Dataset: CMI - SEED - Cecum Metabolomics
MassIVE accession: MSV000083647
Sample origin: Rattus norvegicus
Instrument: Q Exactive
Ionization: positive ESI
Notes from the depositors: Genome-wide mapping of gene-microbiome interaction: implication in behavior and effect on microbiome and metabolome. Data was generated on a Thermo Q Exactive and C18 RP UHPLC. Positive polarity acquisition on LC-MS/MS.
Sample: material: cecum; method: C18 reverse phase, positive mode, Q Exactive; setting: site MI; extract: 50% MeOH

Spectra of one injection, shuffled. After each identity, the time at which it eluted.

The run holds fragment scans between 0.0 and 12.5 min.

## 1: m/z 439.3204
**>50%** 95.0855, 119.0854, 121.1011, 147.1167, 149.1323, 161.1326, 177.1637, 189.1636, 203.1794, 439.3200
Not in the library, but it fragments like a known compound (CC(=CCCC(C)C1CCC2(C)C3=CCC4C(C)(C)C(=O)CCC4(C)C3CCC12C)C(=O)O) offset by -16.0313 = -CH4. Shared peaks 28, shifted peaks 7. Ion C29H43O3+, neutral C29H42O3. The link is tentative. Elutes at 6.3 min.
Annotated peaks: 439.3200 C29H43O3+ (precursor); 203.1794 C15H23+; 189.1636 C14H21+; 161.1326 C12H17+; 149.1323 C11H17+; 147.1167 C11H15+; 121.1011 C9H13+; 119.0854 C9H11+; 95.0855 C7H11+

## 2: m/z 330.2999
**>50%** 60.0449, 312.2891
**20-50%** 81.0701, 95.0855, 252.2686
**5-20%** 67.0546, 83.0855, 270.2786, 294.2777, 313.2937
C19H40NO3+; most likely C19H39NO3 as [M+H]+. No structure assigned. (p = 0.99). Elutes at 6.6 min.
Annotated peaks: 312.2891 C19H38NO2+; 294.2777 C19H36NO+; 270.2786 C17H36NO+; 252.2686 C17H34N+; 95.0855 C7H11+; 83.0855 C6H11+; 81.0701 C6H9+; 67.0546 C5H7+; 60.0449 C2H6NO+

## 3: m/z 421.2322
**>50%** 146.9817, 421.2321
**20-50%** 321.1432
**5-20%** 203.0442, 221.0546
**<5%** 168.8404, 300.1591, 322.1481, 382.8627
C18H39NaO7P+; most likely C18H39O7P as [M+Na]+. No structure assigned. Class: Organic phosphoric acids and derivatives. (p = 1.00). Elutes at 6.5 min.
Annotated peaks: 421.2321 C18H39NaO7P+ (precursor); 321.1432 C12H27NaO6P+; 221.0546 C6H15NaO5P+; 203.0442 C6H13NaO4P+; 146.9817 C2H5NaO4P+
Ranked candidates for C18H39O7P [M+Na]+: Tri(butoxyethyl)phosphate, CCCCOCCOP(=O)(OCCOCCCC)OCCOCCCC, p=0.17; none of these, p=0.83

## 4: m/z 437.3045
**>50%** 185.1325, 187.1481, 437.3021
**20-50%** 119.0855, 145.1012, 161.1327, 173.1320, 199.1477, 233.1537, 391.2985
The ion is C29H41O3+. (p = 1.00). Elutes at 6.4 min.
Annotated peaks: 437.3021 C29H41O3+ (precursor); 391.2985 C28H39O+; 233.1537 C15H21O2+; 199.1477 C15H19+; 187.1481 C14H19+; 185.1325 C14H17+; 173.1320 C13H17+; 161.1327 C12H17+; 145.1012 C11H13+; 119.0855 C9H11+

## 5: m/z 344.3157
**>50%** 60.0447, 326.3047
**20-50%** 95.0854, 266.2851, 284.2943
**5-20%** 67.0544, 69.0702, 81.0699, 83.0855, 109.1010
Lipid Cer 20:0;O2 (C20H41NO3, [M+H]+); chains and positions are not fixed. (p = 0.92). Elutes at 6.9 min.
Annotated peaks: 326.3047 C20H40NO2+; 284.2943 C18H38NO+; 266.2851 C18H36N+; 109.1010 C8H13+; 95.0854 C7H11+; 83.0855 C6H11+; 81.0699 C6H9+; 69.0702 C5H9+; 67.0544 C5H7+; 60.0447 C2H6NO+

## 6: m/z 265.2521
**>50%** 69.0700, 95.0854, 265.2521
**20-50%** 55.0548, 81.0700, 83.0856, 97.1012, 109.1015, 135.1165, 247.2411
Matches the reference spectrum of FA 18:1: C18H34O2, ion [M+H-H2O]+. Elutes at 6.9 min.
Annotated peaks: 265.2521 C18H33O+ (precursor); 247.2411 C18H31+; 135.1165 C10H15+; 109.1015 C8H13+; 97.1012 C7H13+; 95.0854 C7H11+; 83.0856 C6H11+; 81.0700 C6H9+; 69.0700 C5H9+; 55.0548 C4H7+

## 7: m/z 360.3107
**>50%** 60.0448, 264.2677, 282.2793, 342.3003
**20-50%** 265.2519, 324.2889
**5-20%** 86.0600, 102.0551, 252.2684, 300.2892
C20H41NO4, seen as [M+H]+: Cer 20:0;O3. Elutes at 6.4 min.
Annotated peaks: 342.3003 C20H40NO3+; 324.2889 C20H38NO2+; 300.2892 C18H38NO2+; 282.2793 C18H36NO+; 265.2519 C18H33O+; 264.2677 C18H34N+; 252.2684 C17H34N+; 102.0551 C4H8NO2+; 86.0600 C4H8NO+; 60.0448 C2H6NO+

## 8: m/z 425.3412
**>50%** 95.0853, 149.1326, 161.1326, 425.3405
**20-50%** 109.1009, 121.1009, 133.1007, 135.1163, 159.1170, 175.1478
The ion is C29H45O2+. (p = 1.00). Elutes at 6.4 min.
Annotated peaks: 425.3405 C29H45O2+ (precursor); 175.1478 C13H19+; 161.1326 C12H17+; 159.1170 C12H15+; 149.1326 C11H17+; 135.1163 C10H15+; 133.1007 C10H13+; 121.1009 C9H13+; 109.1009 C8H13+; 95.0853 C7H11+

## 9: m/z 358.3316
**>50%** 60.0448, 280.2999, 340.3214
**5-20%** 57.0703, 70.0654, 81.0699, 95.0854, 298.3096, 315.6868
Lipid Cer 21:0;O2 (C21H43NO3, [M+H]+); chains and positions are not fixed. (p = 0.96). Elutes at 7.3 min.
Annotated peaks: 340.3214 C21H42NO2+; 298.3096 C19H40NO+; 280.2999 C19H38N+; 95.0854 C7H11+; 81.0699 C6H9+; 70.0654 C4H8N+; 60.0448 C2H6NO+; 57.0703 C4H9+

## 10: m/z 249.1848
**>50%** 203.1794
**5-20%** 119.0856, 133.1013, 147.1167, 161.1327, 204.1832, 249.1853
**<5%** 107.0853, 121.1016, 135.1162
C16H25O2+; most likely C16H24O2 as [M+H]+. No structure assigned. (p = 0.93). Elutes at 7.5 min.
Annotated peaks: 249.1853 C16H25O2+ (precursor); 203.1794 C15H23+; 161.1327 C12H17+; 147.1167 C11H15+; 135.1162 C10H15+; 133.1013 C10H13+; 121.1016 C9H13+; 119.0856 C9H11+; 107.0853 C8H11+
Ranked candidates for C16H24O2 [M+H]+: CC1(C)CCCC2(C)C3CCOC(=O)C3=CCC12, p=0.06; CC1=CCC2C(C)(C)CCCC23C(=O)OCCC13, p=0.04; CC(C)C1CCC2(C)C(C)CC=C3C(=O)OC1C32, p=0.03; none of these, p=0.87

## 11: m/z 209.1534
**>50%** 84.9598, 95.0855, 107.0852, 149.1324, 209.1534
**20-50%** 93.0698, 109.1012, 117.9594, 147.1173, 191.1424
The ion is C13H21O2+. (p = 1.00). Elutes at 6.7 min.
Annotated peaks: 209.1534 C13H21O2+ (precursor); 191.1424 C13H19O+; 149.1324 C11H17+; 147.1173 C11H15+; 109.1012 C8H13+; 107.0852 C8H11+; 95.0855 C7H11+; 93.0698 C7H9+

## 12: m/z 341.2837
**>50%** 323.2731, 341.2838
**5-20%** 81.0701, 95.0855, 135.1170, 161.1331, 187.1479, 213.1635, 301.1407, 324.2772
The ion is C24H37O+. (p = 1.00). Elutes at 6.8 min.
Annotated peaks: 341.2838 C24H37O+ (precursor); 323.2731 C24H35+; 213.1635 C16H21+; 187.1479 C14H19+; 161.1331 C12H17+; 135.1170 C10H15+; 95.0855 C7H11+; 81.0701 C6H9+
Ranked candidates: CC(CCC=O)C1CCC2C3CCC4CC(O)CCC4(C)C3=CCC12C as [M+H-H2O]+, p=0.04; CC(=O)CCCC1CCC2C3CC=C4CC(O)CCC4(C)C3CCC12C as [M+H-H2O]+, p=0.03; Lithocholic acid, CC(CCC(=O)O)C1CCC2C3CCC4CC(O)CCC4(C)C3CCC12C as [M+H-2H2O]+, p=0.03; none of these, p=0.90

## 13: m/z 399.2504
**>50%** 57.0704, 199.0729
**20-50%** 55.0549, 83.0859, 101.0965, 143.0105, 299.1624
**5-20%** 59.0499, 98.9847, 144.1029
The ion is C18H40O7P+. Class: Organic phosphoric acids and derivatives. (p = 1.00). Elutes at 6.5 min.
Annotated peaks: 299.1624 C12H28O6P+; 199.0729 C6H16O5P+; 143.0105 C2H8O5P+; 101.0965 C6H13O+; 98.9847 H4O4P+; 83.0859 C6H11+; 59.0499 C3H7O+; 57.0704 C4H9+; 55.0549 C4H7+

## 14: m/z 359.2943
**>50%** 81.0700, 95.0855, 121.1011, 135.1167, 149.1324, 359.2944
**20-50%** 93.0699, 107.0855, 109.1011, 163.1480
[M+H-H2O]+ of Lithocholic acid (C24H40O3); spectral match. CC(CCC(=O)O)C1CCC2C3CCC4CC(O)CCC4(C)C3CCC12C. Class: Steroids and steroid derivatives. Elutes at 6.8 min.
Annotated peaks: 359.2944 C24H39O2+ (precursor); 163.1480 C12H19+; 149.1324 C11H17+; 135.1167 C10H15+; 121.1011 C9H13+; 109.1011 C8H13+; 107.0855 C8H11+; 95.0855 C7H11+; 93.0699 C7H9+; 81.0700 C6H9+

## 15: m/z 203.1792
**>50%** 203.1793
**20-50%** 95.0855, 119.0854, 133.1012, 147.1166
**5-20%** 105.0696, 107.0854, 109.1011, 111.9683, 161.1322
The ion is C15H23+. (p = 1.00). Elutes at 7.6 min.
Annotated peaks: 203.1793 C15H23+ (precursor); 161.1322 C12H17+; 147.1166 C11H15+; 133.1012 C10H13+; 119.0854 C9H11+; 109.1011 C8H13+; 107.0854 C8H11+; 105.0696 C8H9+; 95.0855 C7H11+

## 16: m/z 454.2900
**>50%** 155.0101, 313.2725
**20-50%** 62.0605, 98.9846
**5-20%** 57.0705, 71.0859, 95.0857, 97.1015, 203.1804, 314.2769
LPE 16:0, C21H44NO7P, [M+H]+; lysophosphatidylethanolamine by its class-specific fragments. Elutes at 6.2 min.
Annotated peaks: 313.2725 C19H37O3+; 155.0101 C3H8O5P+; 98.9846 H4O4P+; 97.1015 C7H13+; 95.0857 C7H11+; 71.0859 C5H11+; 62.0605 C2H8NO+; 57.0705 C4H9+

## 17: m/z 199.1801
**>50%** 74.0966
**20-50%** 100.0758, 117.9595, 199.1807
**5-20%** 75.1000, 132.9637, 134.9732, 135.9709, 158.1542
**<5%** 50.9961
C11H23N2O+; most likely C11H22N2O as [M+H]+. No structure assigned. (p = 0.98). Elutes at 6.6 min.
Annotated peaks: 199.1807 C11H23N2O+ (precursor); 158.1542 C9H20NO+; 100.0758 C5H10NO+; 74.0966 C4H12N+
Ranked candidates for C11H22N2O [M+H]+: 3-cyclohexyl-1,1-diethylurea, CCN(CC)C(=O)NC1CCCCC1, p=0.35; none of these, p=0.65

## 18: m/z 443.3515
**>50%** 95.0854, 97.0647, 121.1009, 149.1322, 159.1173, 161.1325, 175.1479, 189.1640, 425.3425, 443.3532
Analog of 22-Hydoxy-2-hopen-1-one (CC(C)(O)C1CCC2(C)C1CCC1(C)C2CCC2C3(C)C(=O)C=CC(C)(C)C3CCC21C); mass difference +1.9793, +O -CH2. 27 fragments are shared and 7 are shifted. Ion C29H47O3+, neutral C29H46O3. The formula is firmer than the structure. Elutes at 6.4 min.
Annotated peaks: 443.3532 C29H47O3+ (precursor); 425.3425 C29H45O2+; 189.1640 C14H21+; 175.1479 C13H19+; 161.1325 C12H17+; 159.1173 C12H15+; 149.1322 C11H17+; 121.1009 C9H13+; 97.0647 C6H9O+; 95.0854 C7H11+

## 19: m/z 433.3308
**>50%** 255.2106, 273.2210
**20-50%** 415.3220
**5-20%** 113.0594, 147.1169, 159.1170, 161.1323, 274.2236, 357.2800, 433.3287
The ion is C27H45O4+. (p = 1.00). Elutes at 6.8 min.
Annotated peaks: 433.3287 C27H45O4+ (precursor); 415.3220 C27H43O3+; 357.2800 C24H37O2+; 273.2210 C19H29O+; 255.2106 C19H27+; 161.1323 C12H17+; 159.1170 C12H15+; 147.1169 C11H15+; 113.0594 C6H9O2+

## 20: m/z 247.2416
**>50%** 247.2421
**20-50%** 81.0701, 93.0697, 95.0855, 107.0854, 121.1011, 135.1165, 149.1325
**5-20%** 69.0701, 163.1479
The ion is C18H31+. (p = 1.00). Elutes at 6.9 min.
Annotated peaks: 247.2421 C18H31+ (precursor); 163.1479 C12H19+; 149.1325 C11H17+; 135.1165 C10H15+; 121.1011 C9H13+; 107.0854 C8H11+; 95.0855 C7H11+; 93.0697 C7H9+; 81.0701 C6H9+; 69.0701 C5H9+

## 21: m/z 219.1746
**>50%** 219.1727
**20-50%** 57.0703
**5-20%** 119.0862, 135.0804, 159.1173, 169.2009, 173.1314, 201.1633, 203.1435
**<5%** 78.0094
The ion is C15H23O+. (p = 0.99). Elutes at 6.5 min.
Annotated peaks: 219.1727 C15H23O+ (precursor); 203.1435 C14H19O+; 201.1633 C15H21+; 173.1314 C13H17+; 159.1173 C12H15+; 135.0804 C9H11O+; 119.0862 C9H11+; 57.0703 C4H9+

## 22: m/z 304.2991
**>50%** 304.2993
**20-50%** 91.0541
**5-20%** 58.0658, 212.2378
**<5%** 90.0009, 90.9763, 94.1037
[M]+ of C21H38N: Benzododecinium, CCCCCCCCCCCC[N+](C)(C)Cc1ccccc1, or an isomer much like it. (p = 0.97). Elutes at 6.3 min.
Annotated peaks: 304.2993 C21H38N+ (precursor); 212.2378 C14H30N+; 91.0541 C7H7+; 58.0658 C3H8N+
Ranked candidates for C21H38N [M]+: Benzododecinium, CCCCCCCCCCCC[N+](C)(C)Cc1ccccc1, p=0.97; none of these, p=0.03

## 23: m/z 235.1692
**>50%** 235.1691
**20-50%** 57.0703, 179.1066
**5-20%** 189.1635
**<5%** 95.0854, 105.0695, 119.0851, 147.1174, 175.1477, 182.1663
The ion is C15H23O2+. (p = 1.00). Elutes at 6.3 min.
Annotated peaks: 235.1691 C15H23O2+ (precursor); 189.1635 C14H21+; 179.1066 C11H15O2+; 175.1477 C13H19+; 147.1174 C11H15+; 119.0851 C9H11+; 105.0695 C8H9+; 95.0854 C7H11+; 57.0703 C4H9+

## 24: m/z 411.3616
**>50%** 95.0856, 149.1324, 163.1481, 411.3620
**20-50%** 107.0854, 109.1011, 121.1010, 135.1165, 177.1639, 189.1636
The ion is C29H47O+. Class: Prenol lipids. (p = 1.00). Elutes at 7.6 min.
Annotated peaks: 411.3620 C29H47O+ (precursor); 189.1636 C14H21+; 177.1639 C13H21+; 163.1481 C12H19+; 149.1324 C11H17+; 135.1165 C10H15+; 121.1010 C9H13+; 109.1011 C8H13+; 107.0854 C8H11+; 95.0856 C7H11+

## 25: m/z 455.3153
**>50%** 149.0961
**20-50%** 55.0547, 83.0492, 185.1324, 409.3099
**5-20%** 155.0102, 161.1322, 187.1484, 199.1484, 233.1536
The ion is C29H43O4+. (p = 0.97). Elutes at 6.4 min.
Annotated peaks: 409.3099 C28H41O2+; 233.1536 C15H21O2+; 199.1484 C15H19+; 187.1484 C14H19+; 185.1324 C14H17+; 161.1322 C12H17+; 149.0961 C10H13O+; 83.0492 C5H7O+; 55.0547 C4H7+

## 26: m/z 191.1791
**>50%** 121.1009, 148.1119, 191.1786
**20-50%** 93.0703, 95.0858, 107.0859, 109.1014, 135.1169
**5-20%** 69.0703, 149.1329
The ion is C14H23+. (p = 1.00). Elutes at 6.1 min.
Annotated peaks: 191.1786 C14H23+ (precursor); 149.1329 C11H17+; 135.1169 C10H15+; 121.1009 C9H13+; 109.1014 C8H13+; 107.0859 C8H11+; 95.0858 C7H11+; 93.0703 C7H9+; 69.0703 C5H9+
